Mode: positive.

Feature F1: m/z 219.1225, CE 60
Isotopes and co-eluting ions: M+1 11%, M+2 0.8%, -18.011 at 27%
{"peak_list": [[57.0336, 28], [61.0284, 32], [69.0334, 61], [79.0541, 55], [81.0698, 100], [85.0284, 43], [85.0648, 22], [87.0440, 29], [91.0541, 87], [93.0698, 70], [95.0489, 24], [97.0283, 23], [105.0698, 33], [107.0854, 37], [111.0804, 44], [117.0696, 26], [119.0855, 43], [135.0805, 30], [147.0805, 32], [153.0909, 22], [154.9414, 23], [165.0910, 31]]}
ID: Ion C10H19O5+, likely [M+H]+ of C10H18O5; structure open. Eluted at 4.4 min.
Assigned peaks: m/z 165.0910 C10H13O2+ loss of 3 H2O | m/z 153.0909 C9H13O2+ loss of CH6O3 | m/z 147.0805 C10H11O+ loss of H8O4 | m/z 135.0805 C9H11O+ loss of CH8O4 | m/z 119.0855 C9H11+ | m/z 117.0696 C9H9+ | m/z 111.0804 C7H11O+ | m/z 107.0854 C8H11+ | m/z 105.0698 C8H9+ | m/z 97.0283 C5H5O2+ | m/z 95.0489 C6H7O+ | m/z 93.0698 C7H9+ | m/z 91.0541 C7H7+ | m/z 87.0440 C4H7O2+ | m/z 85.0648 C5H9O+ | m/z 85.0284 C4H5O2+ | m/z 81.0698 C6H9+ | m/z 79.0541 C6H7+ | m/z 69.0334 C4H5O+ | m/z 61.0284 C2H5O2+ | m/z 57.0336 C3H5O+

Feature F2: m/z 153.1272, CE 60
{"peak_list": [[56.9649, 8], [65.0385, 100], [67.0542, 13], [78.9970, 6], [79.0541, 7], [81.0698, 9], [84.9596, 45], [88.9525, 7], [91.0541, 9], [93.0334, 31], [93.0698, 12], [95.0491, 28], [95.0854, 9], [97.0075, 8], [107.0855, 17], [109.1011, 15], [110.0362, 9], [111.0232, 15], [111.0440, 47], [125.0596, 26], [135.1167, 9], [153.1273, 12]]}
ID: Ion formula C10H17O+; adduct and structure open. Eluted at 4.4 min.
Assigned peaks: m/z 153.1273 C10H17O+ precursor | m/z 135.1167 C10H15+ loss of H2O | m/z 109.1011 C8H13+ loss of C2H4O | m/z 107.0855 C8H11+ loss of C2H6O | m/z 95.0854 C7H11+ loss of C3H6O | m/z 95.0491 C6H7O+ loss of C4H10 | m/z 93.0698 C7H9+ loss of C3H8O | m/z 91.0541 C7H7+ loss of C3H10O | m/z 81.0698 C6H9+ loss of C4H8O | m/z 79.0541 C6H7+ loss of C4H10O | m/z 67.0542 C5H7+ loss of C5H10O | m/z 65.0385 C5H5+ loss of C5H12O

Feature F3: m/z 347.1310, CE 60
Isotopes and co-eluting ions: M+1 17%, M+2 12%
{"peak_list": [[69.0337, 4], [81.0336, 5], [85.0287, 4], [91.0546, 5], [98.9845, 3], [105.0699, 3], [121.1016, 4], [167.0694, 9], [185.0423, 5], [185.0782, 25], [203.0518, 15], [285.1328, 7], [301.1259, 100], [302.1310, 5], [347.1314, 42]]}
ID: Ion C13H24NaO9+, likely [M+Na]+ of C13H24O9; structure open. Eluted at 4.4 min.
Candidates for C13H24O9 [M+Na]+, with the chance of each: O=C(O)C(O)CCCCCOC1OC(CO)C(O)C(O)C1O (in silico): 0.11 | none of these: 0.89
Assigned peaks: m/z 347.1314 C13H24NaO9+ precursor | m/z 301.1259 C12H22NaO7+ loss of CH2O2 | m/z 203.0518 C6H12NaO6+ | m/z 185.0782 C7H14NaO4+ | m/z 185.0423 C6H10NaO5+ | m/z 167.0694 C9H11O3+ | m/z 91.0546 C7H7+ | m/z 81.0336 C5H5O+ | m/z 69.0337 C4H5O+

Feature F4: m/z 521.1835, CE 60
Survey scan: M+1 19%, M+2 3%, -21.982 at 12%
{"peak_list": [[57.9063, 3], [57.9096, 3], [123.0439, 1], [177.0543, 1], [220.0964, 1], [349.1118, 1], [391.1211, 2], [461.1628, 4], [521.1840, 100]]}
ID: Ion C20H34NaO14+, likely [M+Na]+ of C20H34O14; structure open. Eluted at 4.4 min.
Assigned peaks: m/z 521.1840 C20H34NaO14+ precursor | m/z 461.1628 C18H30NaO12+ loss of C2H4O2 | m/z 391.1211 C14H24NaO11+ | m/z 349.1118 C14H21O10+ | m/z 177.0543 C10H9O3+ | m/z 123.0439 C7H7O2+

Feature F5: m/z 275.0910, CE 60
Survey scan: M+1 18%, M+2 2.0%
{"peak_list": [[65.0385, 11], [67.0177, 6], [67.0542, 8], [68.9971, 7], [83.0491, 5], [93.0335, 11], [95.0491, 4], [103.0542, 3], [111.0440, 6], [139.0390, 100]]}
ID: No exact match. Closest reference: teadenol A, C=C1C=C(C(=O)O)OC2Cc3c(O)cc(O)cc3OC12 ([M+H]+ 277.0707), shifted by -1.9793 (+CH2 -O). That gives C15H14O5 ([M+H]+). The scaffold is a hypothesis. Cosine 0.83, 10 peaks. Eluted at 4.5 min.
Assigned peaks: m/z 139.0390 C7H7O3+ | m/z 111.0440 C6H7O2+ | m/z 103.0542 C8H7+ | m/z 95.0491 C6H7O+ | m/z 93.0335 C6H5O+ | m/z 68.9971 C3HO2+ | m/z 67.0542 C5H7+ | m/z 67.0177 C4H3O+ | m/z 65.0385 C5H5+

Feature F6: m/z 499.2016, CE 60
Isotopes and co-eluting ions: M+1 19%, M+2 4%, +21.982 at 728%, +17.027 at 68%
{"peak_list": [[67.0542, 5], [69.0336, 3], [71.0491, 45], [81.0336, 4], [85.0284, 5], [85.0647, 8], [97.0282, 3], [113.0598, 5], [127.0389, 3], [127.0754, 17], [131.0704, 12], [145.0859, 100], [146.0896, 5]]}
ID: Ion C20H35O14+, likely [M+H]+ of C20H34O14; structure open. Eluted at 4.5 min.
Assigned peaks: m/z 145.0859 C7H13O3+ | m/z 131.0704 C6H11O3+ | m/z 127.0754 C7H11O2+ | m/z 113.0598 C6H9O2+ | m/z 85.0647 C5H9O+ | m/z 85.0284 C4H5O2+ | m/z 71.0491 C4H7O+ | m/z 67.0542 C5H7+

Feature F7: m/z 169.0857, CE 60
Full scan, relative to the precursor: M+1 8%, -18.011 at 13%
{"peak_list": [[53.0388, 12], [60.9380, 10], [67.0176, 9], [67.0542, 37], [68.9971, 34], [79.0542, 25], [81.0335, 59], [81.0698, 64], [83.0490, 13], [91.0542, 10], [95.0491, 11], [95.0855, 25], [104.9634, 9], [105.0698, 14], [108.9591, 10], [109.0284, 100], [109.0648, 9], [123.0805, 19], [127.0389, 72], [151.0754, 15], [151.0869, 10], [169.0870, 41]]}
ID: Ion C9H13O3+, likely [M+H]+ of C9H12O3; structure open. Eluted at 4.5 min.
Assigned peaks: m/z 169.0870 C9H13O3+ precursor | m/z 151.0754 C9H11O2+ loss of H2O | m/z 127.0389 C6H7O3+ loss of C3H6 | m/z 123.0805 C8H11O+ loss of CH2O2 | m/z 109.0648 C7H9O+ loss of C2H4O2 | m/z 109.0284 C6H5O2+ loss of C3H8O | m/z 105.0698 C8H9+ loss of CH2O2 + H2O | m/z 95.0855 C7H11+ loss of C2H2O3 | m/z 95.0491 C6H7O+ loss of C3H6O2 | m/z 91.0542 C7H7+ loss of C2H6O3 | m/z 83.0490 C5H7O+ loss of C4H6O2 | m/z 81.0698 C6H9+ loss of C3H4O3 | m/z 81.0335 C5H5O+ loss of C4H8O2 | m/z 79.0542 C6H7+ loss of C3H6O3 | m/z 68.9971 C3HO2+ | m/z 67.0542 C5H7+ | m/z 67.0176 C4H3O+ | m/z 53.0388 C4H5+

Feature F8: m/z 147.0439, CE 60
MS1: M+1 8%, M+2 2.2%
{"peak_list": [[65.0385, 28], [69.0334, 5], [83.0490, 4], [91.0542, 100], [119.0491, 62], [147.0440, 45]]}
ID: Ion formula C9H7O2+; adduct and structure open. May be an in-source fragment. Eluted at 4.5 min.
Assigned peaks: m/z 147.0440 C9H7O2+ precursor | m/z 119.0491 C8H7O+ loss of CO | m/z 91.0542 C7H7+ loss of C2O2 | m/z 65.0385 C5H5+ loss of C4H2O2

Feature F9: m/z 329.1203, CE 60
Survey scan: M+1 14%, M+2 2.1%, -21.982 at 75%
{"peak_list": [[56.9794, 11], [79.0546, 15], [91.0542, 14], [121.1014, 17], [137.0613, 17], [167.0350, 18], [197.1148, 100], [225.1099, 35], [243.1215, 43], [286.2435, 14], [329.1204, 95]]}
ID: Ion C13H22NaO8+, likely [M+Na]+ of C13H22O8; structure open. Eluted at 4.5 min.
Assigned peaks: m/z 329.1204 C13H22NaO8+ precursor | m/z 225.1099 C10H18NaO4+ | m/z 197.1148 C9H18NaO3+ | m/z 121.1014 C9H13+ | m/z 91.0542 C7H7+ | m/z 79.0546 C6H7+

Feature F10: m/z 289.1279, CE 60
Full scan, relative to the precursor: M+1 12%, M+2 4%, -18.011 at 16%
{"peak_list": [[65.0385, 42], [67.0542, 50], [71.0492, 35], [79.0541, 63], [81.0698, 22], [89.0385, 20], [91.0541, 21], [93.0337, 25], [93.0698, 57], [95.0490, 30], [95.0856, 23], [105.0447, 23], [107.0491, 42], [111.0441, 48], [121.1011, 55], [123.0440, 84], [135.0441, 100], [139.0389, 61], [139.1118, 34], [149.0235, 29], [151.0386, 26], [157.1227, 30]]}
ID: Ion C13H21O7+, likely [M+H]+ of C13H20O7; structure open. Eluted at 4.5 min.
Assigned peaks: m/z 157.1227 C9H17O2+ | m/z 151.0386 C8H7O3+ | m/z 149.0235 C8H5O3+ | m/z 139.1118 C9H15O+ | m/z 139.0389 C7H7O3+ | m/z 135.0441 C8H7O2+ | m/z 123.0440 C7H7O2+ | m/z 121.1011 C9H13+ | m/z 111.0441 C6H7O2+ | m/z 107.0491 C7H7O+ | m/z 95.0856 C7H11+ | m/z 95.0490 C6H7O+ | m/z 93.0698 C7H9+ | m/z 93.0337 C6H5O+ | m/z 91.0541 C7H7+ | m/z 89.0385 C7H5+ | m/z 81.0698 C6H9+ | m/z 79.0541 C6H7+ | m/z 71.0492 C4H7O+ | m/z 67.0542 C5H7+ | m/z 65.0385 C5H5+

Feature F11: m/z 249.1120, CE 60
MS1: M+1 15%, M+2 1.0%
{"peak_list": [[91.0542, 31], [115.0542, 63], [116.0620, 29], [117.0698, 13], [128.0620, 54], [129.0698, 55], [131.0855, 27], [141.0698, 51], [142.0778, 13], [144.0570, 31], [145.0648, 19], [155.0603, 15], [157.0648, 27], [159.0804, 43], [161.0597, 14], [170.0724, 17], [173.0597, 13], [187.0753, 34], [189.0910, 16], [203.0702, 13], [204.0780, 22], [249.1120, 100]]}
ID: Ion formula C14H17O4+; adduct and structure open. Eluted at 4.5 min.
Assigned peaks: m/z 249.1120 C14H17O4+ precursor | m/z 204.0780 C12H12O3+• | m/z 203.0702 C12H11O3+ loss of C2H6O | m/z 189.0910 C12H13O2+ loss of C2H4O2 | m/z 187.0753 C12H11O2+ loss of C2H6O2 | m/z 173.0597 C11H9O2+ loss of C3H8O2 | m/z 170.0724 C12H10O+• | m/z 161.0597 C10H9O2+ loss of C4H8O2 | m/z 159.0804 C11H11O+ loss of C3H6O3 | m/z 157.0648 C11H9O+ loss of C3H8O3 | m/z 145.0648 C10H9O+ | m/z 144.0570 C10H8O+• | m/z 142.0778 C11H10+• | m/z 141.0698 C11H9+ | m/z 131.0855 C10H11+ | m/z 129.0698 C10H9+ | m/z 128.0620 C10H8+• | m/z 117.0698 C9H9+ | m/z 116.0620 C9H8+• | m/z 115.0542 C9H7+ | m/z 91.0542 C7H7+

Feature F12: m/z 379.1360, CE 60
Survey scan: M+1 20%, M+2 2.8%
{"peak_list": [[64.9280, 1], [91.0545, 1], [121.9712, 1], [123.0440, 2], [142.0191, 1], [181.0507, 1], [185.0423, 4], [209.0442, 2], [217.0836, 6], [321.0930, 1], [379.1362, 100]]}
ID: Ion C17H24NaO8+, likely [M+Na]+ of C17H24O8; structure open. Eluted at 4.5 min.
Assigned peaks: m/z 379.1362 C17H24NaO8+ precursor | m/z 217.0836 C11H14NaO3+ | m/z 209.0442 C10H9O5+ | m/z 185.0423 C6H10NaO5+ | m/z 123.0440 C7H7O2+ | m/z 91.0545 C7H7+

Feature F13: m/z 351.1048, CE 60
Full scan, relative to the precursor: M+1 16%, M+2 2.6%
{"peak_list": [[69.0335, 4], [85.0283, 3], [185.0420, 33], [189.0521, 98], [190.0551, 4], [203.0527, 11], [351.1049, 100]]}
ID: Ion C15H20NaO8+, likely [M+Na]+ of C15H20O8; structure open. Eluted at 4.5 min.
Assigned peaks: m/z 351.1049 C15H20NaO8+ precursor | m/z 203.0527 C6H12NaO6+ | m/z 189.0521 C9H10NaO3+ | m/z 185.0420 C6H10NaO5+ | m/z 69.0335 C4H5O+

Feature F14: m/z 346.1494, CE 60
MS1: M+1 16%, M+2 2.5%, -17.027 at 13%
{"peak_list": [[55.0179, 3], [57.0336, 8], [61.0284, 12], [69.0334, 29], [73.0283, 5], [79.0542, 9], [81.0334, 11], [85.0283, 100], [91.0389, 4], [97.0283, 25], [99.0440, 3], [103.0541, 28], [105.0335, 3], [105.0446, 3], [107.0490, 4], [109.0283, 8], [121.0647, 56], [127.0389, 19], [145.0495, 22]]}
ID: Ion C15H24NO8+, likely [M+NH4]+ of C15H20O8; structure open. Eluted at 4.5 min.
Candidates for C15H20O8 [M+NH4]+, with the chance of each: 3-phenyllactyl-glucose, O=C(OC1OC(CO)C(O)C(O)C1O)C(O)Cc1ccccc1: 0.14 | O=C(O)C(Cc1ccccc1)OC1OC(CO)C(O)C(O)C1O (in silico): 0.06 | O=C(O)C(COC1OC(CO)C(O)C(O)C1O)c1ccccc1: 0.03 | none of these: 0.77
Assigned peaks: m/z 145.0495 C6H9O4+ | m/z 127.0389 C6H7O3+ | m/z 121.0647 C8H9O+ | m/z 109.0283 C6H5O2+ | m/z 103.0541 C8H7+ | m/z 97.0283 C5H5O2+ | m/z 91.0389 C3H7O3+ | m/z 85.0283 C4H5O2+ | m/z 81.0334 C5H5O+ | m/z 79.0542 C6H7+ | m/z 73.0283 C3H5O2+ | m/z 69.0334 C4H5O+ | m/z 61.0284 C2H5O2+ | m/z 57.0336 C3H5O+

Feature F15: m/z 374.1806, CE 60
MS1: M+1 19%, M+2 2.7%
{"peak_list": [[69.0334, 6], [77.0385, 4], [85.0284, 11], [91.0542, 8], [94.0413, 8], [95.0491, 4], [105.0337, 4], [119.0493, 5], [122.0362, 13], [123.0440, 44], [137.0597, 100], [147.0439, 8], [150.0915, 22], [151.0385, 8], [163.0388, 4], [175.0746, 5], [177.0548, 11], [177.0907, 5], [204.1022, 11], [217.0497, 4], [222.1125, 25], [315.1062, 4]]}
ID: Best ion formula, uncertain: C17H28NO8+. Eluted at 4.5 min.
Assigned peaks: m/z 315.1062 C14H19O8+ loss of C3H9N | m/z 222.1125 C12H16NO3+ | m/z 204.1022 C12H14NO2+ | m/z 177.0907 C11H13O2+ | m/z 177.0548 C10H9O3+ | m/z 175.0746 C11H11O2+ | m/z 151.0385 C8H7O3+ | m/z 150.0915 C9H12NO+ | m/z 147.0439 C9H7O2+ | m/z 137.0597 C8H9O2+ | m/z 123.0440 C7H7O2+ | m/z 122.0362 C7H6O2+• | m/z 119.0493 C8H7O+ | m/z 105.0337 C7H5O+ | m/z 95.0491 C6H7O+ | m/z 91.0542 C7H7+ | m/z 85.0284 C4H5O2+ | m/z 77.0385 C6H5+ | m/z 69.0334 C4H5O+

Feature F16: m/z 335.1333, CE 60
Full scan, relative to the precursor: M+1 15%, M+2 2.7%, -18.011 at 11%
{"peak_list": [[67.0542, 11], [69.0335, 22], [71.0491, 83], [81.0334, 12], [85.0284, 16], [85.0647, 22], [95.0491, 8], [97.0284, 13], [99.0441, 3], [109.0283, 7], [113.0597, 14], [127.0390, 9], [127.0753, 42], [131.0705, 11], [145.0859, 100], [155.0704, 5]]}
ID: Ion formula C14H23O9+; adduct and structure open. Eluted at 4.6 min.
Assigned peaks: m/z 155.0704 C8H11O3+ | m/z 145.0859 C7H13O3+ | m/z 131.0705 C6H11O3+ | m/z 127.0753 C7H11O2+ | m/z 127.0390 C6H7O3+ | m/z 113.0597 C6H9O2+ | m/z 109.0283 C6H5O2+ | m/z 97.0284 C5H5O2+ | m/z 95.0491 C6H7O+ | m/z 85.0647 C5H9O+ | m/z 85.0284 C4H5O2+ | m/z 81.0334 C5H5O+ | m/z 71.0491 C4H7O+ | m/z 69.0335 C4H5O+ | m/z 67.0542 C5H7+

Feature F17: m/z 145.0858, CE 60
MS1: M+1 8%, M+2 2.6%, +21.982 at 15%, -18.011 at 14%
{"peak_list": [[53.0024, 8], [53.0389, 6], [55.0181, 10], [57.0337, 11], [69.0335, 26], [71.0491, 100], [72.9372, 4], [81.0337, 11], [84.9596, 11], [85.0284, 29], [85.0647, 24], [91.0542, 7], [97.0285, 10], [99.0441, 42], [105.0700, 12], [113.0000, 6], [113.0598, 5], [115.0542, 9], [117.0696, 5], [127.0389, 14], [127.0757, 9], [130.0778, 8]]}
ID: Ion formula C7H13O3+; adduct and structure open. Eluted at 4.6 min.
Assigned peaks: m/z 127.0757 C7H11O2+ loss of H2O | m/z 113.0598 C6H9O2+ loss of CH4O | m/z 99.0441 C5H7O2+ loss of C2H6O | m/z 97.0285 C5H5O2+ loss of C2H8O | m/z 91.0542 C7H7+ loss of 3 H2O | m/z 85.0647 C5H9O+ loss of C2H4O2 | m/z 85.0284 C4H5O2+ loss of C3H8O | m/z 81.0337 C5H5O+ loss of C2H8O2 | m/z 71.0491 C4H7O+ loss of C3H6O2 | m/z 69.0335 C4H5O+ loss of C3H8O2 | m/z 57.0337 C3H5O+ loss of C4H8O2 | m/z 55.0181 C3H3O+ loss of C4H10O2 | m/z 53.0389 C4H5+ loss of C3H8O3 | m/z 53.0024 C3HO+ loss of C4H12O2

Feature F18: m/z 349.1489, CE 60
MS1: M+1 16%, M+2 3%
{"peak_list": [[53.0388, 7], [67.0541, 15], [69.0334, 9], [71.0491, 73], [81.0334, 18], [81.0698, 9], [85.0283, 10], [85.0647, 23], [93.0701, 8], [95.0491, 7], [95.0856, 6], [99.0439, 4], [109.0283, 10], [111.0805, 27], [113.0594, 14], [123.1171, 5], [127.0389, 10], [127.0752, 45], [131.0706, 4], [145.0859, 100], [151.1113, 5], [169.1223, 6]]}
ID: Ion formula C15H25O9+; adduct and structure open. Eluted at 4.6 min.
Assigned peaks: m/z 169.1223 C10H17O2+ | m/z 151.1113 C10H15O+ | m/z 145.0859 C7H13O3+ | m/z 131.0706 C6H11O3+ | m/z 127.0752 C7H11O2+ | m/z 127.0389 C6H7O3+ | m/z 123.1171 C9H15+ | m/z 113.0594 C6H9O2+ | m/z 111.0805 C7H11O+ | m/z 109.0283 C6H5O2+ | m/z 99.0439 C5H7O2+ | m/z 95.0856 C7H11+ | m/z 95.0491 C6H7O+ | m/z 93.0701 C7H9+ | m/z 85.0647 C5H9O+ | m/z 85.0283 C4H5O2+ | m/z 81.0698 C6H9+ | m/z 81.0334 C5H5O+ | m/z 71.0491 C4H7O+ | m/z 69.0334 C4H5O+ | m/z 67.0541 C5H7+ | m/z 53.0388 C4H5+

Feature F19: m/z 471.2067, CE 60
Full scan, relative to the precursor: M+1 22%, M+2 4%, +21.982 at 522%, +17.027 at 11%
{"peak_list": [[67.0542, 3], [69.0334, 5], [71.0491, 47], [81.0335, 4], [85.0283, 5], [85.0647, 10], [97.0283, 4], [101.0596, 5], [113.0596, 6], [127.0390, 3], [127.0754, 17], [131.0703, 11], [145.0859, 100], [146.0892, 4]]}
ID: Ion C19H35O13+, likely [M+H]+ of C19H34O13; structure open. Eluted at 4.6 min.
Assigned peaks: m/z 145.0859 C7H13O3+ | m/z 131.0703 C6H11O3+ | m/z 127.0754 C7H11O2+ | m/z 113.0596 C6H9O2+ | m/z 101.0596 C5H9O2+ | m/z 97.0283 C5H5O2+ | m/z 85.0647 C5H9O+ | m/z 85.0283 C4H5O2+ | m/z 81.0335 C5H5O+ | m/z 71.0491 C4H7O+ | m/z 69.0334 C4H5O+

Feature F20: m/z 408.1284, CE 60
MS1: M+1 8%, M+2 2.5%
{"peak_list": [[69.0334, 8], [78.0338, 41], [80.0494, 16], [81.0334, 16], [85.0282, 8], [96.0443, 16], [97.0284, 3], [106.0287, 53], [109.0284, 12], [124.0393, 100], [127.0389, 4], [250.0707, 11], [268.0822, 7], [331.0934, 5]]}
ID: Ion C19H22NO9+, likely [M+H]+ of C19H21NO9; structure open. Class: Organooxygen compounds. Eluted at 4.6 min.
Candidates for C19H21NO9 [M+H]+, with the chance of each: COc1cc(O)ccc1OC1OC(COC(=O)c2cccnc2)C(O)C(O)C1O (in silico): 0.10 | COc1cc(OC2OC(COC(=O)c3cccnc3)C(O)C(O)C2O)ccc1O (in silico): 0.04 | none of these: 0.86
Assigned peaks: m/z 268.0822 C12H14NO6+ | m/z 250.0707 C12H12NO5+ | m/z 127.0389 C6H7O3+ | m/z 124.0393 C6H6NO2+ | m/z 109.0284 C6H5O2+ | m/z 106.0287 C6H4NO+ | m/z 96.0443 C5H6NO+ | m/z 85.0282 C4H5O2+ | m/z 81.0334 C5H5O+ | m/z 80.0494 C5H6N+ | m/z 78.0338 C5H4N+ | m/z 69.0334 C4H5O+

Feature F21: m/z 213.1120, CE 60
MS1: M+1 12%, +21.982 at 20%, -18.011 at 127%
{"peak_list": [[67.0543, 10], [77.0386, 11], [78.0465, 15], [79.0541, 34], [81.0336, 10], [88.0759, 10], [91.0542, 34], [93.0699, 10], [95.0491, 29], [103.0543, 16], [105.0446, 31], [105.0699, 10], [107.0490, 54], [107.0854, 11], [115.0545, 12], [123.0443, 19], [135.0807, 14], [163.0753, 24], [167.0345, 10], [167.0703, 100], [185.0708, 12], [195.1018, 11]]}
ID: Ion C11H17O4+, likely [M+H]+ of C11H16O4; structure open. Eluted at 4.6 min.
Candidates for C11H16O4 [M+H]+, with the chance of each: 4-(3-hydroxypropyl)-2,6-dimethoxyphenol, COc1cc(CCCO)cc(OC)c1O: 0.49 | none of these: 0.51
Assigned peaks: m/z 195.1018 C11H15O3+ loss of H2O | m/z 167.0703 C9H11O3+ loss of C2H6O | m/z 163.0753 C10H11O2+ loss of CH6O2 | m/z 135.0807 C9H11O+ loss of C2H6O3 | m/z 123.0443 C7H7O2+ loss of C4H10O2 | m/z 115.0545 C9H7+ loss of C2H10O4 | m/z 107.0854 C8H11+ | m/z 107.0490 C7H7O+ | m/z 105.0699 C8H9+ | m/z 103.0543 C8H7+ | m/z 95.0491 C6H7O+ | m/z 93.0699 C7H9+ | m/z 91.0542 C7H7+ | m/z 81.0336 C5H5O+ | m/z 79.0541 C6H7+ | m/z 78.0465 C6H6+• | m/z 77.0386 C6H5+ | m/z 67.0543 C5H7+

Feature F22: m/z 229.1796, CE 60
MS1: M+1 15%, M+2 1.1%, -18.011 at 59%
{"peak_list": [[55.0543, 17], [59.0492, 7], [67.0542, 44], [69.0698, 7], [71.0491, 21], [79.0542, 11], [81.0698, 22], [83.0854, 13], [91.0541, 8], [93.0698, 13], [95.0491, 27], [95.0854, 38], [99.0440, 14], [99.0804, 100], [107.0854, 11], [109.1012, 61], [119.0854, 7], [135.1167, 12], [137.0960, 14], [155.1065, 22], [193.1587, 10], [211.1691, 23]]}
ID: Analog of FA 14:1; mass difference +1.9793, +O -CH2. That gives C13H24O3 ([M+H]+). Treat the relationship as a lead only. Eluted at 4.6 min.
Assigned peaks: m/z 211.1691 C13H23O2+ loss of H2O | m/z 193.1587 C13H21O+ loss of 2 H2O | m/z 155.1065 C9H15O2+ loss of C4H10O | m/z 135.1167 C10H15+ loss of C3H10O3 | m/z 109.1012 C8H13+ | m/z 107.0854 C8H11+ | m/z 99.0804 C6H11O+ | m/z 99.0440 C5H7O2+ | m/z 95.0854 C7H11+ | m/z 95.0491 C6H7O+ | m/z 93.0698 C7H9+ | m/z 83.0854 C6H11+ | m/z 81.0698 C6H9+ | m/z 79.0542 C6H7+ | m/z 71.0491 C4H7O+ | m/z 69.0698 C5H9+ | m/z 67.0542 C5H7+ | m/z 59.0492 C3H7O+ | m/z 55.0543 C4H7+

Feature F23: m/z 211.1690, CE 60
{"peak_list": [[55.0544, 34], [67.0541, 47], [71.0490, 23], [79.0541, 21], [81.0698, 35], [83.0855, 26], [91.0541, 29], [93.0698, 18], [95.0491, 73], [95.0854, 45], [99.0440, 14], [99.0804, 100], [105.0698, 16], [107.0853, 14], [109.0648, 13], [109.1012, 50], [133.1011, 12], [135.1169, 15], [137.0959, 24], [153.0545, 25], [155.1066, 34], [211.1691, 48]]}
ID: Ion formula C13H23O2+; adduct and structure open. Eluted at 4.6 min.
Assigned peaks: m/z 211.1691 C13H23O2+ precursor | m/z 155.1066 C9H15O2+ loss of C4H8 | m/z 137.0959 C9H13O+ loss of C4H10O | m/z 135.1169 C10H15+ loss of C3H8O2 | m/z 133.1011 C10H13+ loss of C3H10O2 | m/z 109.1012 C8H13+ | m/z 109.0648 C7H9O+ | m/z 107.0853 C8H11+ | m/z 105.0698 C8H9+ | m/z 99.0804 C6H11O+ | m/z 99.0440 C5H7O2+ | m/z 95.0854 C7H11+ | m/z 95.0491 C6H7O+ | m/z 93.0698 C7H9+ | m/z 91.0541 C7H7+ | m/z 83.0855 C6H11+ | m/z 81.0698 C6H9+ | m/z 79.0541 C6H7+ | m/z 71.0490 C4H7O+ | m/z 67.0541 C5H7+ | m/z 55.0544 C4H7+

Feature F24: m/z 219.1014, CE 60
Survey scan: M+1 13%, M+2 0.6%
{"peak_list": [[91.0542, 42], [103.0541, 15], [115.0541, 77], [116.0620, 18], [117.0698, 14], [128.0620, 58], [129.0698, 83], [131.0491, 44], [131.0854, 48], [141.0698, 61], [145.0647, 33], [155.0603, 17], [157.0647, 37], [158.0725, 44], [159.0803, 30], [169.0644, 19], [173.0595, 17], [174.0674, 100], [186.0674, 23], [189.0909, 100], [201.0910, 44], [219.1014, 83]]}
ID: Ion formula C13H15O3+; adduct and structure open. Eluted at 4.6 min.
Assigned peaks: m/z 219.1014 C13H15O3+ precursor | m/z 201.0910 C13H13O2+ loss of H2O | m/z 189.0909 C12H13O2+ loss of CH2O | m/z 186.0674 C12H10O2+• | m/z 174.0674 C11H10O2+• | m/z 173.0595 C11H9O2+ loss of C2H6O | m/z 169.0644 C12H9O+ loss of CH6O2 | m/z 159.0803 C11H11O+ loss of C2H4O2 | m/z 158.0725 C11H10O+• | m/z 157.0647 C11H9O+ loss of C2H6O2 | m/z 145.0647 C10H9O+ loss of C3H6O2 | m/z 141.0698 C11H9+ loss of C2H6O3 | m/z 131.0854 C10H11+ loss of C3H4O3 | m/z 131.0491 C9H7O+ loss of C4H8O2 | m/z 129.0698 C10H9+ loss of C3H6O3 | m/z 128.0620 C10H8+• | m/z 117.0698 C9H9+ | m/z 116.0620 C9H8+• | m/z 115.0541 C9H7+ | m/z 103.0541 C8H7+ | m/z 91.0542 C7H7+

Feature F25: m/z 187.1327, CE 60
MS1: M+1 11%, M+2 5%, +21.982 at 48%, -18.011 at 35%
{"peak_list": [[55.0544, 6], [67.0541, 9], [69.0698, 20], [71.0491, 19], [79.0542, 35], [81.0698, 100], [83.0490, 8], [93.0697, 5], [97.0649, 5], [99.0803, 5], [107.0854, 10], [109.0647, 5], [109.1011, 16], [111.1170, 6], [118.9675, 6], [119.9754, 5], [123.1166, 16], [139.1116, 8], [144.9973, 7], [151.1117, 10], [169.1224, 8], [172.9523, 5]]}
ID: Ion formula C10H19O3+; adduct and structure open. Eluted at 4.6 min.
Assigned peaks: m/z 169.1224 C10H17O2+ loss of H2O | m/z 151.1117 C10H15O+ loss of 2 H2O | m/z 139.1116 C9H15O+ loss of CH4O2 | m/z 123.1166 C9H15+ loss of CH2O2 + H2O | m/z 111.1170 C8H15+ loss of C2H4O3 | m/z 109.1011 C8H13+ loss of C2H6O3 | m/z 109.0647 C7H9O+ loss of C3H10O2 | m/z 107.0854 C8H11+ loss of C2H8O3 | m/z 99.0803 C6H11O+ loss of C4H8O2 | m/z 97.0649 C6H9O+ loss of C4H10O2 | m/z 93.0697 C7H9+ loss of C3H10O3 | m/z 83.0490 C5H7O+ | m/z 81.0698 C6H9+ | m/z 79.0542 C6H7+ | m/z 71.0491 C4H7O+ | m/z 69.0698 C5H9+ | m/z 67.0541 C5H7+ | m/z 55.0544 C4H7+

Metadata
Source: Quercus ilex
Mass spectrometer: Thermo Q Exactive Orbitrap
Material: leaf
Treatment: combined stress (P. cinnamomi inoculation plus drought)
Time: day 12
Method: positive mode
Sample: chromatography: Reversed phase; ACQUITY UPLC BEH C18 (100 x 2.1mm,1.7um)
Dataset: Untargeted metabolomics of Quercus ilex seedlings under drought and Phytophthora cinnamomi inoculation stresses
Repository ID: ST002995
